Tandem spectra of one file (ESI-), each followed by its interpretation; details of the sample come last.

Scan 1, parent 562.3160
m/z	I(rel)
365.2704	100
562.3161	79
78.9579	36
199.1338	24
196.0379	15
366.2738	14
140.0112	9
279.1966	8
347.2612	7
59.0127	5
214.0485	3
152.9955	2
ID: C27H49NO9P-; most likely C27H50NO9P as [M-H]-. No structure assigned. Class: Glycerophospholipids. Energy setting: 27.5.
Annotated peaks: 196.0379 C5H11NO5P- | 199.1338 C11H19O3- | 279.1966 C17H27O3- | 347.2612 C22H35O3- | 365.2704 C22H37O4- | 562.3161 C27H49NO9P- precursor

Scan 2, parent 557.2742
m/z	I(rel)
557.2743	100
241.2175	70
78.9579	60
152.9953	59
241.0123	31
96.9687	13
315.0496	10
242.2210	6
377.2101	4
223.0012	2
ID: [M-H]- of LPI 15:0, C24H47O12P (rule-based lipid annotation). Energy setting: 27.5.
Annotated peaks: 152.9953 C3H6O5P- | 241.0123 C6H10O8P- | 241.2175 C15H29O2- | 315.0496 C9H16O10P- | 377.2101 C18H34O6P- | 557.2743 C24H46O12P- precursor

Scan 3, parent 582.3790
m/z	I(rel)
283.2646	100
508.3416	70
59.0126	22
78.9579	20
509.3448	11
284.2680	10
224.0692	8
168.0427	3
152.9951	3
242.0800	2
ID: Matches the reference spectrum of LPC 18:0: C26H54NO7P, ion [M+CH3COO]-. The spectrum gives chain length, not branching or attachment site. Compound class: lysophosphatidylcholine. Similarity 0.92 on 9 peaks. Energy setting: 27.5.
Annotated peaks: 168.0427 C4H11NO4P- | 224.0692 C7H15NO5P- | 242.0800 C7H17NO6P- | 283.2646 C18H35O2- | 508.3416 C25H51NO7P- loss of C3H6O2

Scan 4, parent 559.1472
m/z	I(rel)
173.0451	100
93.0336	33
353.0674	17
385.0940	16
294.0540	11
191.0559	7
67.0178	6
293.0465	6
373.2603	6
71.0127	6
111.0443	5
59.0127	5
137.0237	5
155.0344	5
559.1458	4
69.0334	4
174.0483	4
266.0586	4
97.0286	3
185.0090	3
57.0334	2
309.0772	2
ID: The ion is C27H27O13-. Energy setting: 27.5.
Annotated peaks: 155.0344 C7H7O4- | 173.0451 C7H9O5- | 191.0559 C7H11O6- | 293.0465 C17H9O5- | 294.0540 C17H10O5-• | 353.0674 C19H13O7- | 385.0940 C20H17O8- | 559.1458 C27H27O13- precursor

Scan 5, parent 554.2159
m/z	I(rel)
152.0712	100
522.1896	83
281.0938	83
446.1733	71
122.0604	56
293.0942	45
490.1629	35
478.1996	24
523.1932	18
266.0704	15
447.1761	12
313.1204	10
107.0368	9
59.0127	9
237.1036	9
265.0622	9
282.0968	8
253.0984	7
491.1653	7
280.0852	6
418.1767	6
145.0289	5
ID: C28H32N3O9-; most likely C28H33N3O9 as [M-H]-. No structure assigned. Energy setting: 27.5.
Annotated peaks: 152.0712 C8H10NO2- | 237.1036 C15H13N2O- | 253.0984 C15H13N2O2- | 265.0622 C15H9N2O3- | 266.0704 C15H10N2O3-• | 281.0938 C16H13N2O3- | 293.0942 C17H13N2O3- | 313.1204 C17H17N2O4- | 418.1767 C24H24N3O4- | 446.1733 C25H24N3O5- | 478.1996 C26H28N3O6- loss of C2H4O3 | 490.1629 C26H24N3O7- loss of C2H8O2 | 522.1896 C27H28N3O8- loss of CH4O

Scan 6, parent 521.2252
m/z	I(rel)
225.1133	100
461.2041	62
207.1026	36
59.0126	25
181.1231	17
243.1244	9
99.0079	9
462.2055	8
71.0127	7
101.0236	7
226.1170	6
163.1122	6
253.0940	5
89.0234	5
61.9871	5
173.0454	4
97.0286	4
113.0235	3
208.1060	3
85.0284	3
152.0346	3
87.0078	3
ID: The ion is C23H37O13-. Energy setting: 27.5.
Annotated peaks: 181.1231 C11H17O2- | 207.1026 C12H15O3- | 225.1133 C12H17O4- | 243.1244 C12H19O5- | 253.0940 C9H17O8- | 461.2041 C21H33O11- loss of C2H4O2

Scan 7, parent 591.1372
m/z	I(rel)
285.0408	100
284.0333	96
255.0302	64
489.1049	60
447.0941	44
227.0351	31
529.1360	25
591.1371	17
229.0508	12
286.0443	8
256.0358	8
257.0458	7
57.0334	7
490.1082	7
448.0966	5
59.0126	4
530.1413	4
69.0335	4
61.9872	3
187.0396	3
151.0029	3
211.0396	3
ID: Level 3: C27H28O15 | [M-H]- | CC(O)(CC(=O)O)CC(=O)OCC1OC(Oc2c(-c3ccc(O)cc3)oc3cc(O)cc(O)c3c2=O)C(O)C(O)C1O or isomer. (Lipids and lipid-like molecules / Saccharolipids). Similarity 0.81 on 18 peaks. Energy setting: 27.5.
Annotated peaks: 227.0351 C13H7O4- | 229.0508 C13H9O4- | 257.0458 C14H9O5- | 284.0333 C15H8O6-• | 285.0408 C15H9O6- | 447.0941 C21H19O11- | 489.1049 C23H21O12- | 591.1371 C27H27O15- precursor

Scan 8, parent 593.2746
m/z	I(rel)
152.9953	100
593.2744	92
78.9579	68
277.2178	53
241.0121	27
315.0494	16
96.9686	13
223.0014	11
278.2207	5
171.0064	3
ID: Level 3: LPI 18:3 | C27H47O12P | [M-H]-. The chain is known only by its carbons and double bonds. Energy setting: 27.5.
Annotated peaks: 152.9953 C3H6O5P- | 223.0014 C6H8O7P- | 241.0121 C6H10O8P- | 277.2178 C18H29O2- | 315.0494 C9H16O10P- | 593.2744 C27H46O12P- precursor

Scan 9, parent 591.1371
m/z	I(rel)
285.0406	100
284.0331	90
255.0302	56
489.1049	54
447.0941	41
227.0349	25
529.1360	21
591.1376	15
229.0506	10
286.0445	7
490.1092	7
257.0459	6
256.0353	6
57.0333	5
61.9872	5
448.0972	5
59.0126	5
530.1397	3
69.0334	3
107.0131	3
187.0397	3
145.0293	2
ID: Level 3: C27H28O15 | [M-H]- | CC(O)(CC(=O)O)CC(=O)OCC1OC(Oc2c(-c3ccc(O)cc3)oc3cc(O)cc(O)c3c2=O)C(O)C(O)C1O or isomer. (Lipids and lipid-like molecules / Saccharolipids). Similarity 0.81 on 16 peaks. Energy setting: 27.5.
Annotated peaks: 227.0349 C13H7O4- | 229.0506 C13H9O4- | 257.0459 C14H9O5- | 284.0331 C15H8O6-• | 285.0406 C15H9O6- | 447.0941 C21H19O11- | 489.1049 C23H21O12- | 591.1376 C27H27O15- precursor

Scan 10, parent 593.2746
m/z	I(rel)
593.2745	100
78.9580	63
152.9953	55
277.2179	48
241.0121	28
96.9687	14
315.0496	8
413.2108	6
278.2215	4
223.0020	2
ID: [M-H]- of LPI 18:3, C27H47O12P (rule-based lipid annotation). The chain is known only by its carbons and double bonds. Energy setting: 27.5.
Annotated peaks: 152.9953 C3H6O5P- | 241.0121 C6H10O8P- | 277.2179 C18H29O2- | 315.0496 C9H16O10P- | 413.2108 C21H34O6P- | 593.2745 C27H46O12P- precursor

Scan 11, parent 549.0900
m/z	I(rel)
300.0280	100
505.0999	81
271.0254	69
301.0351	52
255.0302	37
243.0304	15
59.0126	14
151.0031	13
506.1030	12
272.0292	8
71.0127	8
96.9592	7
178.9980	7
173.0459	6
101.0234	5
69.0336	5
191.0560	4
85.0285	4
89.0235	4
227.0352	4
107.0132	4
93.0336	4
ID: C24H21O15-; most likely C24H22O15 as [M-H]-. No structure assigned. Class: Flavonoids. Energy setting: 27.5.
Annotated peaks: 173.0459 C7H9O5- | 191.0560 C7H11O6- | 243.0304 C13H7O5- | 300.0280 C15H8O7-• | 301.0351 C15H9O7- | 505.0999 C23H21O13- loss of CO2
Possible structures for C24H22O15 [M-H]- (probability): Quercetin 3-O-malonylglucoside, O=C(O)CC(=O)OCC1OC(Oc2c(-c3ccc(O)c(O)c3)oc3cc(O)cc(O)c3c2=O)C(O)C(O)C1O 0.30 | O=C(O)CC(=O)OC1C(Oc2c(-c3ccc(O)c(O)c3)oc3cc(O)cc(O)c3c2=O)OC(CO)C(O)C1O 0.08 | O=C(O)CC(=O)OC1C(O)C(CO)OC(Oc2c(-c3ccc(O)c(O)c3)oc3cc(O)cc(O)c3c2=O)C1O 0.06 | something else 0.56

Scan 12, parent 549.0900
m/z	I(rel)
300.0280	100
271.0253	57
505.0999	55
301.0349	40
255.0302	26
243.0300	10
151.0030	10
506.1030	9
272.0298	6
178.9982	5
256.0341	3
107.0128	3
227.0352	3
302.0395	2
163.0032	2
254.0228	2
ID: C24H21O15-; most likely C24H22O15 as [M-H]-. No structure assigned. Class: Flavonoids. Energy setting: 27.5.
Annotated peaks: 243.0300 C13H7O5- | 300.0280 C15H8O7-• | 505.0999 C23H21O13- loss of CO2
Possible structures for C24H22O15 [M-H]- (probability): Quercetin 3-O-malonylglucoside, O=C(O)CC(=O)OCC1OC(Oc2c(-c3ccc(O)c(O)c3)oc3cc(O)cc(O)c3c2=O)C(O)C(O)C1O 0.30 | O=C(O)CC(=O)OC1C(Oc2c(-c3ccc(O)c(O)c3)oc3cc(O)cc(O)c3c2=O)OC(CO)C(O)C1O 0.08 | O=C(O)CC(=O)OC1C(O)C(CO)OC(Oc2c(-c3ccc(O)c(O)c3)oc3cc(O)cc(O)c3c2=O)C1O 0.06 | something else 0.56

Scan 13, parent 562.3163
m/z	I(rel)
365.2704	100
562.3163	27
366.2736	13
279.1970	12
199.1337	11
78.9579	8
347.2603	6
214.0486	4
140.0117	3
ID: C27H49NO9P-; most likely C27H50NO9P as [M-H]-. No structure assigned. Class: Glycerophospholipids. Energy setting: 27.5.
Annotated peaks: 199.1337 C11H19O3- | 214.0486 C5H13NO6P- | 279.1970 C17H27O3- | 347.2603 C22H35O3- | 365.2704 C22H37O4- | 562.3163 C27H49NO9P- precursor

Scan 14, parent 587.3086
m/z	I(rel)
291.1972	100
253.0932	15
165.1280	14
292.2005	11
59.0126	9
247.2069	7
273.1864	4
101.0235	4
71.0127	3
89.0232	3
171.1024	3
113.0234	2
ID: The ion is C29H47O12-. Class: Fatty Acyls. Energy setting: 27.5.
Annotated peaks: 165.1280 C11H17O- | 247.2069 C17H27O- | 253.0932 C9H17O8- | 273.1864 C18H25O2- | 291.1972 C18H27O3-
Possible structures for C27H44O10 [M+CH3COO]- (probability): CCC=CCC1C(=O)C=CC1CCCCCCCC(=O)OCC(O)COC1OC(CO)C(O)C(O)C1O 0.14 | something else 0.86

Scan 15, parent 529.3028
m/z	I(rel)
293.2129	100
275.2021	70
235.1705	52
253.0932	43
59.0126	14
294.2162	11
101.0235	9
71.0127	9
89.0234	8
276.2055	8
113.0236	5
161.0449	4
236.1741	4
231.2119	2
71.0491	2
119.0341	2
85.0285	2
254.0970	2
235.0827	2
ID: The ion is C27H45O10-. Class: Fatty Acyls. Energy setting: 27.5.
Annotated peaks: 235.1705 C15H23O2- | 253.0932 C9H17O8- | 275.2021 C18H27O2- | 293.2129 C18H29O3-

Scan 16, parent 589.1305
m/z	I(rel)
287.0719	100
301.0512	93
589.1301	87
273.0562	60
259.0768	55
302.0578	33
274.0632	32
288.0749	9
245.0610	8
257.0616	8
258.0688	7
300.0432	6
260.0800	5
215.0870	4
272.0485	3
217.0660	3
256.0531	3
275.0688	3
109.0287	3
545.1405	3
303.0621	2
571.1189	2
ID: The ion is C38H21O7-. Class: Isoflavonoids. Energy setting: 27.5.
Annotated peaks: 245.0610 C17H9O2- | 259.0768 C18H11O2- | 274.0632 C18H10O3-• | 287.0719 C19H11O3- | 589.1301 C38H21O7- precursor

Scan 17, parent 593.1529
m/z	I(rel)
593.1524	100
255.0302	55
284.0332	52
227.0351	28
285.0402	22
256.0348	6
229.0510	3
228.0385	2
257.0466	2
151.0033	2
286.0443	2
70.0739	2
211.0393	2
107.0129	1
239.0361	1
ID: Putatively kaempferol-3-O-rutinoside (C27H30O15, [M-H]-): CC1OC(OCC2OC(Oc3c(-c4ccc(O)cc4)oc4cc(O)cc(O)c4c3=O)C(O)C(O)C2O)C(O)C(O)C1O Alternative with the same formula: Kaempferol-3-O-glucosyl(1-2)rhamnoside (CC1OC(Oc2c(-c3ccc(O)cc3)oc3cc(O)cc(O)c3c2=O)C(OC2OC(CO)C(O)C(O)C2O)C(O)C1O). Compound class: Phenylpropanoids and polyketides > Flavonoids. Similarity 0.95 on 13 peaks. Energy setting: 27.5.
Annotated peaks: 227.0351 C13H7O4- | 229.0510 C13H9O4- | 257.0466 C14H9O5- | 284.0332 C15H8O6-• | 285.0402 C15H9O6- | 593.1524 C27H29O15- precursor

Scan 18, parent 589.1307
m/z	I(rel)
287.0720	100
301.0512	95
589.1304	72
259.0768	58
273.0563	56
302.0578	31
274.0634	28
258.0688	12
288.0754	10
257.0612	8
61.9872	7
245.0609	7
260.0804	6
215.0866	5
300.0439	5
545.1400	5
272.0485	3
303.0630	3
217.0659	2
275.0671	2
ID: The ion is C38H21O7-. Class: Isoflavonoids. Energy setting: 27.5.
Annotated peaks: 245.0609 C17H9O2- | 258.0688 C18H10O2-• | 259.0768 C18H11O2- | 274.0634 C18H10O3-• | 287.0720 C19H11O3- | 545.1400 C37H21O5- loss of CO2 | 589.1304 C38H21O7- precursor

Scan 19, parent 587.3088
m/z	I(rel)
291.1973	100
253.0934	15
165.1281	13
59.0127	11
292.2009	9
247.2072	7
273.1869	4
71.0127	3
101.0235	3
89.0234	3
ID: The ion is C29H47O12-. Class: Fatty Acyls. Energy setting: 27.5.
Annotated peaks: 165.1281 C11H17O- | 247.2072 C17H27O- | 253.0934 C9H17O8- | 273.1869 C18H25O2- | 291.1973 C18H27O3-
Possible structures for C27H44O10 [M+CH3COO]- (probability): CCC=CCC1C(=O)C=CC1CCCCCCCC(=O)OCC(O)COC1OC(CO)C(O)C(O)C1O 0.14 | something else 0.86

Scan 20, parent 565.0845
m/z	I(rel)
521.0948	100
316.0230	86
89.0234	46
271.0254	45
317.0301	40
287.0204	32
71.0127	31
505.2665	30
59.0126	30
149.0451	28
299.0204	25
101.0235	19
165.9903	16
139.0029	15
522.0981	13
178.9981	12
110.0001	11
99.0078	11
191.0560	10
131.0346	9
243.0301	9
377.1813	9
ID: C24H21O16-; most likely C24H22O16 as [M-H]-. No structure assigned. Class: Flavonoids. Energy setting: 27.5.
Annotated peaks: 131.0346 C5H7O4- | 149.0451 C5H9O5- | 191.0560 C7H11O6- | 243.0301 C13H7O5- | 316.0230 C15H8O8-• | 317.0301 C15H9O8- | 521.0948 C23H21O14- loss of CO2
Possible structures for C24H22O16 [M-H]- (probability): O=C(O)CC(=O)OCC1OC(Oc2c(-c3ccc(O)c(O)c3)oc3c(O)c(O)cc(O)c3c2=O)C(O)C(O)C1O (in silico) 0.05 | O=C(O)CC(=O)OCC1OC(Oc2c(-c3ccc(O)c(O)c3)oc3cc(O)c(O)c(O)c3c2=O)C(O)C(O)C1O (in silico) 0.05 | something else 0.90

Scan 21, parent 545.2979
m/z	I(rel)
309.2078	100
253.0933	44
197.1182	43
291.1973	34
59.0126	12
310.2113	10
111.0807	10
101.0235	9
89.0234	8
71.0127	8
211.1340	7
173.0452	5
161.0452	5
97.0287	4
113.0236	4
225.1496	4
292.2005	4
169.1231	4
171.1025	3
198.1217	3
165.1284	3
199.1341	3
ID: The ion is C27H45O11-. Energy setting: 27.5.
Annotated peaks: 161.0452 C6H9O5- | 173.0452 C7H9O5- | 197.1182 C11H17O3- | 211.1340 C12H19O3- | 253.0933 C9H17O8- | 291.1973 C18H27O3- | 309.2078 C18H29O4-

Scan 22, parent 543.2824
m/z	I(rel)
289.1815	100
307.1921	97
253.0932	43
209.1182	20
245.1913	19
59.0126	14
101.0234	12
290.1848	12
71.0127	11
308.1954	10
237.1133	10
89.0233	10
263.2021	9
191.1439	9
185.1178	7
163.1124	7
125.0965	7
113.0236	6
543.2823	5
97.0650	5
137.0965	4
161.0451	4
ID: The ion is C27H43O11-. Energy setting: 27.5.
Annotated peaks: 125.0965 C8H13O- | 163.1124 C11H15O- | 185.1178 C10H17O3- | 191.1439 C13H19O- | 209.1182 C12H17O3- | 237.1133 C13H17O4- | 245.1913 C17H25O- | 253.0932 C9H17O8- | 263.2021 C17H27O2- | 289.1815 C18H25O3- | 307.1921 C18H27O4- | 543.2823 C27H43O11- precursor

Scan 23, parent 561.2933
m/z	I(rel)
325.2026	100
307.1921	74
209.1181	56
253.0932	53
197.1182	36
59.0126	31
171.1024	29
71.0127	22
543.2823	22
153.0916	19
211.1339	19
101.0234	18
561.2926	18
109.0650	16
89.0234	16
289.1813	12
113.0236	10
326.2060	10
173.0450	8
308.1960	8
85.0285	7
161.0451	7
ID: The ion is C27H45O12-. Energy setting: 27.5.
Annotated peaks: 153.0916 C9H13O2- | 161.0451 C6H9O5- | 171.1024 C9H15O3- | 173.0450 C7H9O5- | 197.1182 C11H17O3- | 209.1181 C12H17O3- | 211.1339 C12H19O3- | 253.0932 C9H17O8- | 289.1813 C18H25O3- | 307.1921 C18H27O4- | 325.2026 C18H29O5- | 543.2823 C27H43O11- loss of H2O | 561.2926 C27H45O12- precursor

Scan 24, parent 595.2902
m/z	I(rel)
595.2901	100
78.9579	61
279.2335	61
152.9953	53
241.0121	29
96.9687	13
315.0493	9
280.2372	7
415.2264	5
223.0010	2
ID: lysophosphatidylinositol; LPI 18:2; C27H49O12P; [M-H]-. Energy setting: 27.5.
Annotated peaks: 152.9953 C3H6O5P- | 241.0121 C6H10O8P- | 279.2335 C18H31O2- | 315.0493 C9H16O10P- | 415.2264 C21H36O6P- | 595.2901 C27H48O12P- precursor

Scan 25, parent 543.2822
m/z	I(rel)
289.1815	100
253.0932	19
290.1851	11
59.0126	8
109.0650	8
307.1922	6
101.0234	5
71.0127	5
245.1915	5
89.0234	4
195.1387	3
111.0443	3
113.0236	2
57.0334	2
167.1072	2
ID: C27H43O11-; most likely C27H44O11 as [M-H]-. No structure assigned. Energy setting: 27.5.
Annotated peaks: 245.1915 C17H25O- | 253.0932 C9H17O8- | 289.1815 C18H25O3- | 307.1922 C18H27O4-

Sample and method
Study organism: Musa balbisiana
MS platform: Q Exactive
Title: Reference metabolome of Musa balbisiana, several tissues, redundant spectra removed
